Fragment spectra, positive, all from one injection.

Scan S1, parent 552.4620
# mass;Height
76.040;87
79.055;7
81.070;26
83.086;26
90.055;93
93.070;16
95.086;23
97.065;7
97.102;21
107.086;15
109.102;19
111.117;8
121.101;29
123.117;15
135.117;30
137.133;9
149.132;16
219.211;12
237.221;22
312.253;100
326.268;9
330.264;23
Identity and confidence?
The ion is C33H62NO5+. Retention 680 s.
Fragment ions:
  m/z 330.264 C18H36NO4+
  m/z 312.253 C18H34NO3+
  m/z 237.221 C16H29O+
  m/z 219.211 C16H27+
  m/z 149.132 C11H17+
  m/z 137.133 C10H17+
  m/z 135.117 C10H15+
  m/z 123.117 C9H15+
  m/z 121.101 C9H13+
  m/z 111.117 C8H15+
  m/z 109.102 C8H13+
  m/z 107.086 C8H11+
  m/z 97.102 C7H13+
  m/z 97.065 C6H9O+
  m/z 95.086 C7H11+
  m/z 93.070 C7H9+
  m/z 90.055 C3H8NO2+
  m/z 83.086 C6H11+
  m/z 81.070 C6H9+
  m/z 79.055 C6H7+
  m/z 76.040 C2H6NO2+

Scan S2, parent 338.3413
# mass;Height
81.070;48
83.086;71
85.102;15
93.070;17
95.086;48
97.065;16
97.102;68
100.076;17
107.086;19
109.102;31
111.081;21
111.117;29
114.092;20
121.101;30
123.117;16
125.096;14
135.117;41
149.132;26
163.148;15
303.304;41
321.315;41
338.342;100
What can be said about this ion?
The ion is C22H44NO+. Likely class: Fatty Acyls. Retention 683 s.
Fragment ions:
  m/z 338.342 C22H44NO+ precursor
  m/z 321.315 C22H41O+ (NH3 lost)
  m/z 303.304 C22H39+ (H2O + NH3 lost)
  m/z 163.148 C12H19+
  m/z 149.132 C11H17+
  m/z 135.117 C10H15+
  m/z 125.096 C8H13O+
  m/z 123.117 C9H15+
  m/z 121.101 C9H13+
  m/z 114.092 C6H12NO+
  m/z 111.117 C8H15+
  m/z 111.081 C7H11O+
  m/z 109.102 C8H13+
  m/z 107.086 C8H11+
  m/z 100.076 C5H10NO+
  m/z 97.102 C7H13+
  m/z 97.065 C6H9O+
  m/z 95.086 C7H11+
  m/z 93.070 C7H9+
  m/z 85.102 C6H13+
  m/z 83.086 C6H11+
  m/z 81.070 C6H9+

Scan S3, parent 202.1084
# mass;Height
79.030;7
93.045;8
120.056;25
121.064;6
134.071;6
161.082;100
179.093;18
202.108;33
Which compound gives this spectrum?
The ion is C10H12N5+. Retention 684 s.
Fragment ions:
  m/z 202.108 C10H12N5+ precursor
  m/z 161.082 C8H9N4+ (C2H3N lost)
  m/z 134.071 C7H8N3+ (C3H4N2 lost)
  m/z 120.056 C6H6N3+ (C4H6N2 lost)
  m/z 93.045 C5H5N2+
  m/z 79.030 C4H3N2+

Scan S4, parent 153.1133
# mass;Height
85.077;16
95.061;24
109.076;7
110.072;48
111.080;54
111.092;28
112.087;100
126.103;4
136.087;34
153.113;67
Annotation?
The ion is C7H13N4+. Retention 684 s.
Fragment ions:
  m/z 153.113 C7H13N4+ precursor
  m/z 136.087 C7H10N3+ (NH3 lost)
  m/z 126.103 C6H12N3+ (HCN lost)
  m/z 112.087 C5H10N3+ (C2H3N lost)
  m/z 111.092 C6H11N2+ (CH2N2 lost)
  m/z 110.072 C5H8N3+ (C2H5N lost)
  m/z 109.076 C6H9N2+ (CH4N2 lost)
  m/z 95.061 C5H7N2+ (C2H6N2 lost)
  m/z 85.077 C4H9N2+ (C3H4N2 lost)

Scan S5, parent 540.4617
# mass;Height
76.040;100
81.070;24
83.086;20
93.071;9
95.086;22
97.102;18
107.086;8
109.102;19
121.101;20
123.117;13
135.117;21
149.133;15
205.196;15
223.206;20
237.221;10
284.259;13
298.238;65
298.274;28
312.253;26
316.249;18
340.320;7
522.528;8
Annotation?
The ion is C32H62NO5+. Retention 686 s.
Fragment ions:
  m/z 316.249 C17H34NO4+
  m/z 312.253 C18H34NO3+
  m/z 298.274 C18H36NO2+
  m/z 298.238 C17H32NO3+
  m/z 284.259 C17H34NO2+
  m/z 223.206 C15H27O+
  m/z 205.196 C15H25+
  m/z 149.133 C11H17+
  m/z 135.117 C10H15+
  m/z 123.117 C9H15+
  m/z 121.101 C9H13+
  m/z 109.102 C8H13+
  m/z 107.086 C8H11+
  m/z 97.102 C7H13+
  m/z 95.086 C7H11+
  m/z 93.071 C7H9+
  m/z 83.086 C6H11+
  m/z 81.070 C6H9+
  m/z 76.040 C2H6NO2+

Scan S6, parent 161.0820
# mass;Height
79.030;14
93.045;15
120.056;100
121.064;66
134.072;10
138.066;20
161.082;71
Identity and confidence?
The ion is C8H9N4+. Retention 689 s.
Fragment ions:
  m/z 161.082 C8H9N4+ precursor
  m/z 134.072 C7H8N3+ (HCN lost)
  m/z 121.064 C6H7N3+•
  m/z 120.056 C6H6N3+ (C2H3N lost)
  m/z 93.045 C5H5N2+ (C3H4N2 lost)
  m/z 79.030 C4H3N2+ (C4H6N2 lost)

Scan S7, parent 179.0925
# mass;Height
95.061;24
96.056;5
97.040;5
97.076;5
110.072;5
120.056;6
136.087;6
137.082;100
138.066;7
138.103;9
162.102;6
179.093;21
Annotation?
The ion is C8H11N4O+. Retention 691 s.
Fragment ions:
  m/z 179.093 C8H11N4O+ precursor
  m/z 138.066 C6H8N3O+ (C2H3N lost)
  m/z 137.082 C6H9N4+ (C2H2O lost)
  m/z 136.087 C7H10N3+ (HNCO lost)
  m/z 120.056 C6H6N3+ (C2H5NO lost)
  m/z 110.072 C5H8N3+ (C3H3NO lost)
  m/z 97.076 C5H9N2+ (C3H2N2O lost)
  m/z 97.040 C4H5N2O+ (C4H6N2 lost)
  m/z 96.056 C4H6N3+ (C4H5NO lost)
  m/z 95.061 C5H7N2+ (C3H4N2O lost)

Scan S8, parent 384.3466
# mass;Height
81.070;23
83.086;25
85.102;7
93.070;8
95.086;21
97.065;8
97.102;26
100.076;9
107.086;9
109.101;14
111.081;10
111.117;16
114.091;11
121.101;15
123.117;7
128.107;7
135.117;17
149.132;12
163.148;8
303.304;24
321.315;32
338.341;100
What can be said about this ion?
C23H46NO3+; most likely C23H45NO3 as [M+H]+. No structure assigned. Retention 694 s.
Fragment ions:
  m/z 338.341 C22H44NO+ (CH2O2 lost)
  m/z 321.315 C22H41O+ (CH5NO2 lost)
  m/z 163.148 C12H19+
  m/z 149.132 C11H17+
  m/z 135.117 C10H15+
  m/z 128.107 C7H14NO+
  m/z 123.117 C9H15+
  m/z 121.101 C9H13+
  m/z 114.091 C6H12NO+
  m/z 111.117 C8H15+
  m/z 111.081 C7H11O+
  m/z 109.101 C8H13+
  m/z 107.086 C8H11+
  m/z 100.076 C5H10NO+
  m/z 97.102 C7H13+
  m/z 97.065 C6H9O+
  m/z 95.086 C7H11+
  m/z 93.070 C7H9+
  m/z 85.102 C6H13+
  m/z 83.086 C6H11+
  m/z 81.070 C6H9+
Candidates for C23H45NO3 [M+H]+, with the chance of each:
  23-amino-23-oxotricosanoic acid, NC(=O)CCCCCCCCCCCCCCCCCCCCCC(=O)O (14%)
  other (86%)

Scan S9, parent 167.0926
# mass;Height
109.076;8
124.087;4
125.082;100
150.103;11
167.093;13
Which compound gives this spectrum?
C7H11N4O+; most likely C7H10N4O as [M+H]+. No structure assigned. Retention 696 s.
Fragment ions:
  m/z 167.093 C7H11N4O+ precursor
  m/z 125.082 C5H9N4+ (C2H2O lost)
  m/z 124.087 C6H10N3+ (HNCO lost)
  m/z 109.076 C6H9N2+ (CH2N2O lost)
Candidates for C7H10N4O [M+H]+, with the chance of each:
  CC(=O)Nc1nc(C)nc(C)n1 (in silico) (9%)
  CC(=O)Nc1nnc(C)c(C)n1 (in silico) (5%)
  N-(4-amino-2-methylpyrimidin-5-yl)acetamide, CC(=O)Nc1cnc(C)nc1N (4%)
  other (82%)

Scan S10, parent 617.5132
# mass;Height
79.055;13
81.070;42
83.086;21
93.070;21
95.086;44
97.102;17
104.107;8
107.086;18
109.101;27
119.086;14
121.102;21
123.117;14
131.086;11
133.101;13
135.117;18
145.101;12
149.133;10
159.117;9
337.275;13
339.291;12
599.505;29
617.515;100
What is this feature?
Best ion formula, uncertain: C39H69O5+. Retention 708 s.
Fragment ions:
  m/z 617.515 C39H69O5+ precursor
  m/z 599.505 C39H67O4+ (H2O lost)
  m/z 339.291 C21H39O3+
  m/z 337.275 C21H37O3+
  m/z 159.117 C12H15+
  m/z 149.133 C11H17+
  m/z 145.101 C11H13+
  m/z 135.117 C10H15+
  m/z 133.101 C10H13+
  m/z 131.086 C10H11+
  m/z 123.117 C9H15+
  m/z 121.102 C9H13+
  m/z 119.086 C9H11+
  m/z 109.101 C8H13+
  m/z 107.086 C8H11+
  m/z 97.102 C7H13+
  m/z 95.086 C7H11+
  m/z 93.070 C7H9+
  m/z 83.086 C6H11+
  m/z 81.070 C6H9+
  m/z 79.055 C6H7+

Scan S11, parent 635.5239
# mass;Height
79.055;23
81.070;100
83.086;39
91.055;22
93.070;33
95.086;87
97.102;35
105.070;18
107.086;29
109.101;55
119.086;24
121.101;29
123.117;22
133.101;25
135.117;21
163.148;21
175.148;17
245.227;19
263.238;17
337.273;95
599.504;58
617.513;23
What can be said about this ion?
C39H71O6+; most likely C39H70O6 as [M+H]+. No structure assigned. Likely class: Fatty Acyls. Retention 708 s.
Fragment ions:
  m/z 599.504 C39H67O4+ (2 H2O lost)
  m/z 337.273 C21H37O3+
  m/z 263.238 C18H31O+
  m/z 245.227 C18H29+
  m/z 175.148 C13H19+
  m/z 163.148 C12H19+
  m/z 135.117 C10H15+
  m/z 133.101 C10H13+
  m/z 123.117 C9H15+
  m/z 121.101 C9H13+
  m/z 119.086 C9H11+
  m/z 109.101 C8H13+
  m/z 107.086 C8H11+
  m/z 105.070 C8H9+
  m/z 97.102 C7H13+
  m/z 95.086 C7H11+
  m/z 93.070 C7H9+
  m/z 91.055 C7H7+
  m/z 83.086 C6H11+
  m/z 81.070 C6H9+
  m/z 79.055 C6H7+

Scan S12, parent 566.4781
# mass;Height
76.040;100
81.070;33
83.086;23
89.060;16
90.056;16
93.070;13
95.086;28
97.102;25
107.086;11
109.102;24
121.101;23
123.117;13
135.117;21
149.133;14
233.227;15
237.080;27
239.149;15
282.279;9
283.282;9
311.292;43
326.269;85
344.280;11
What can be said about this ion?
C34H64NO5+; most likely C34H63NO5 as [M+H]+. No structure assigned. Retention 710 s.
Fragment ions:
  m/z 344.280 C19H38NO4+
  m/z 326.269 C19H36NO3+
  m/z 282.279 C18H36NO+
  m/z 233.227 C17H29+
  m/z 149.133 C11H17+
  m/z 135.117 C10H15+
  m/z 123.117 C9H15+
  m/z 121.101 C9H13+
  m/z 109.102 C8H13+
  m/z 107.086 C8H11+
  m/z 97.102 C7H13+
  m/z 95.086 C7H11+
  m/z 93.070 C7H9+
  m/z 90.056 C3H8NO2+
  m/z 83.086 C6H11+
  m/z 81.070 C6H9+
  m/z 76.040 C2H6NO2+
Candidates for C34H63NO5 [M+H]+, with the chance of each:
  CC(C)CCCCCCCC=CCCC(=O)OC(CCCCCCCCCCCC(C)C)CC(=O)NCC(=O)O (19%)
  CCCCCC=CCCCCCCCC(=O)OC(CCCCCCCC)CCCCCCCC(=O)NCC(=O)O (6%)
  other (75%)

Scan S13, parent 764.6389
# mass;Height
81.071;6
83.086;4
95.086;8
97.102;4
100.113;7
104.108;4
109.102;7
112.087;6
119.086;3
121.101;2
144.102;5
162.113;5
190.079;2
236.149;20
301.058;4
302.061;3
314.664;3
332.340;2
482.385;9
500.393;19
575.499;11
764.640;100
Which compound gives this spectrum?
Fragments are those of a DGTS or DGTA betaine lipid. Mass fits DGTS 36:2, C46H85NO7, as [M+H]+. Retention 710 s.
Fragment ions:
  m/z 764.640 C46H86NO7+ precursor
  m/z 482.385 C28H52NO5+
  m/z 236.149 C10H22NO5+
  m/z 162.113 C7H16NO3+
  m/z 144.102 C7H14NO2+
  m/z 121.101 C9H13+
  m/z 119.086 C9H11+
  m/z 109.102 C8H13+
  m/z 100.113 C6H14N+
  m/z 97.102 C7H13+
  m/z 95.086 C7H11+
  m/z 83.086 C6H11+
  m/z 81.071 C6H9+

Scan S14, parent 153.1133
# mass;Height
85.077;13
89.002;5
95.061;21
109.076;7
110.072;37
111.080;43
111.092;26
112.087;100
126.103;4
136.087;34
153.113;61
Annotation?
The ion is C7H13N4+. Retention 711 s.
Fragment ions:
  m/z 153.113 C7H13N4+ precursor
  m/z 136.087 C7H10N3+ (NH3 lost)
  m/z 126.103 C6H12N3+ (HCN lost)
  m/z 112.087 C5H10N3+ (C2H3N lost)
  m/z 111.092 C6H11N2+ (CH2N2 lost)
  m/z 110.072 C5H8N3+ (C2H5N lost)
  m/z 109.076 C6H9N2+ (CH4N2 lost)
  m/z 95.061 C5H7N2+ (C2H6N2 lost)
  m/z 85.077 C4H9N2+ (C3H4N2 lost)

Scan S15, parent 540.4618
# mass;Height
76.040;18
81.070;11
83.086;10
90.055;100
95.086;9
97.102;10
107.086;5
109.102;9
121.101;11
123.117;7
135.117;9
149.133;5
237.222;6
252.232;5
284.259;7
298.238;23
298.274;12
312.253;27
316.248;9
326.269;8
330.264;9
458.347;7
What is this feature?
The ion is C32H62NO5+. Retention 713 s.
Fragment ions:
  m/z 330.264 C18H36NO4+
  m/z 326.269 C19H36NO3+
  m/z 316.248 C17H34NO4+
  m/z 312.253 C18H34NO3+
  m/z 298.274 C18H36NO2+
  m/z 298.238 C17H32NO3+
  m/z 284.259 C17H34NO2+
  m/z 252.232 C16H30NO+
  m/z 237.222 C16H29O+
  m/z 149.133 C11H17+
  m/z 135.117 C10H15+
  m/z 123.117 C9H15+
  m/z 121.101 C9H13+
  m/z 109.102 C8H13+
  m/z 107.086 C8H11+
  m/z 97.102 C7H13+
  m/z 95.086 C7H11+
  m/z 90.055 C3H8NO2+
  m/z 83.086 C6H11+
  m/z 81.070 C6H9+
  m/z 76.040 C2H6NO2+

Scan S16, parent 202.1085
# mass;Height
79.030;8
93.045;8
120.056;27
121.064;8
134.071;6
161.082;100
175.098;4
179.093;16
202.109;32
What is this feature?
The ion is C10H12N5+. Retention 736 s.
Fragment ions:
  m/z 202.109 C10H12N5+ precursor
  m/z 175.098 C9H11N4+ (HCN lost)
  m/z 161.082 C8H9N4+ (C2H3N lost)
  m/z 134.071 C7H8N3+ (C3H4N2 lost)
  m/z 120.056 C6H6N3+ (C4H6N2 lost)
  m/z 93.045 C5H5N2+
  m/z 79.030 C4H3N2+

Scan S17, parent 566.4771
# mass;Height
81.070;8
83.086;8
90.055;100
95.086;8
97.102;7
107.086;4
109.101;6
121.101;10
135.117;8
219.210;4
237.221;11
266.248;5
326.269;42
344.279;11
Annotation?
C34H64NO5+; most likely C34H63NO5 as [M+H]+. No structure assigned. Retention 737 s.
Fragment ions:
  m/z 326.269 C19H36NO3+
  m/z 266.248 C17H32NO+
  m/z 237.221 C16H29O+
  m/z 135.117 C10H15+
  m/z 121.101 C9H13+
  m/z 109.101 C8H13+
  m/z 107.086 C8H11+
  m/z 97.102 C7H13+
  m/z 95.086 C7H11+
  m/z 90.055 C3H8NO2+
  m/z 83.086 C6H11+
  m/z 81.070 C6H9+
Candidates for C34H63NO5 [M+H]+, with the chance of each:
  COC(=O)CNC(=O)CC(CCCCCCCCCCC(C)C)OC(=O)CCC=CCCCCCCCC(C)C (in silico) (14%)
  other (86%)

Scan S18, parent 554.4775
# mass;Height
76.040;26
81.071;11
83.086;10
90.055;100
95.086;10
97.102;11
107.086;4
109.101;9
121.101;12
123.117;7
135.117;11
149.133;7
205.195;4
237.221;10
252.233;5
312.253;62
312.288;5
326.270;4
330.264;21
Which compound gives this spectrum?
The ion is C33H64NO5+. Retention 742 s.
Fragment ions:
  m/z 330.264 C18H36NO4+
  m/z 326.270 C19H36NO3+
  m/z 312.253 C18H34NO3+
  m/z 252.233 C16H30NO+
  m/z 237.221 C16H29O+
  m/z 205.195 C15H25+
  m/z 149.133 C11H17+
  m/z 135.117 C10H15+
  m/z 123.117 C9H15+
  m/z 121.101 C9H13+
  m/z 109.101 C8H13+
  m/z 107.086 C8H11+
  m/z 97.102 C7H13+
  m/z 95.086 C7H11+
  m/z 90.055 C3H8NO2+
  m/z 83.086 C6H11+
  m/z 81.071 C6H9+
  m/z 76.040 C2H6NO2+

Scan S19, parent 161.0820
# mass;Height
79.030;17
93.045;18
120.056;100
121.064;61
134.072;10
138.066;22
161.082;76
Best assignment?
The ion is C8H9N4+. Retention 742 s.
Fragment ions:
  m/z 161.082 C8H9N4+ precursor
  m/z 134.072 C7H8N3+ (HCN lost)
  m/z 121.064 C6H7N3+•
  m/z 120.056 C6H6N3+ (C2H3N lost)
  m/z 93.045 C5H5N2+ (C3H4N2 lost)
  m/z 79.030 C4H3N2+ (C4H6N2 lost)

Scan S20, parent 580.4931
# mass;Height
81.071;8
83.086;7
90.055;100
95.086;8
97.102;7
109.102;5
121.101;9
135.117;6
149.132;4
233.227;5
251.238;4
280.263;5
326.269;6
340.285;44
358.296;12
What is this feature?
The ion is C35H66NO5+. Likely class: Carboxylic acids and derivatives. Retention 777 s.
Fragment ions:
  m/z 358.296 C20H40NO4+
  m/z 340.285 C20H38NO3+
  m/z 326.269 C19H36NO3+
  m/z 280.263 C18H34NO+
  m/z 251.238 C17H31O+
  m/z 233.227 C17H29+
  m/z 149.132 C11H17+
  m/z 135.117 C10H15+
  m/z 121.101 C9H13+
  m/z 109.102 C8H13+
  m/z 97.102 C7H13+
  m/z 95.086 C7H11+
  m/z 90.055 C3H8NO2+
  m/z 83.086 C6H11+
  m/z 81.071 C6H9+

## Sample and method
Source given for the study: environmental samples
Mass spectrometer: Q Exactive
Preparation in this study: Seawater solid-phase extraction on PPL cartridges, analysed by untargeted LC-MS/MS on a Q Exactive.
Extract: PPL solid-phase extraction
Material: coastal sea water DOM
Project: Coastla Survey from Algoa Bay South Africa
